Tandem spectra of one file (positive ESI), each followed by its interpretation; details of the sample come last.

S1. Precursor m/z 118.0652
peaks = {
    118.0657: (322, "precursor"),
    100.1123: 22,
    91.0544: (999, "C7H7+ loss of HCN"),
    72.0810: 46,
    65.0388: (49, "C5H5+ loss of C3H3N")
}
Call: The ion is C8H8N+. Class: Indoles and derivatives. Confidence 1.00. Elutes at 1.6 min. Collision energy 32.

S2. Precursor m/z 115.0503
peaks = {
    115.0505: (724, "precursor"),
    88.0393: 34,
    87.0553: (999, "C3H7N2O+ loss of CO"),
    70.0652: 272
}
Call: Likely formula C4H6N2O2 ([M+H]+, ion C4H7N2O2+). Confidence 0.98. Elutes at 1.6 min. Collision energy 32.
Possible structures for C4H6N2O2 [M+H]+ (probability): 2,5-Diketopiperazine, OC1=NCC(O)=NC1 35% | 5-hydroxy-3-methyl-1H-imidazol-2-one, Cn1cc(O)[nH]c1=O 6% | none of these 59%

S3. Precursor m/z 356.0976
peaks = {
    182.0813: (999, "C9H12NO3+"),
    165.0547: (730, "C9H9O3+"),
    147.0441: (95, "C9H7O2+"),
    136.0758: (721, "C8H10NO+"),
    123.0439: (170, "C7H7O2+"),
    119.0491: (101, "C8H7O+"),
    116.0701: 32,
    110.0716: 56,
    91.0542: 25,
    70.0653: (77, "C4H8N+")
}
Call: Best ion formula, uncertain: C15H18NO9+. Confidence 0.51. Elutes at 1.6 min. Collision energy 32.

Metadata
Organism or sample type: Homo sapiens
Instrument: Thermo Q Exactive HF-X Orbitrap
Clinical group: low semen quality
Birth outcome: Live birth
Material: seminal plasma
Sample: seminal quality: LSQ; chromatography: Reversed phase; Acquity UPLC HSS T3 C18 (100 x 2.1mm, 1.8um)
Data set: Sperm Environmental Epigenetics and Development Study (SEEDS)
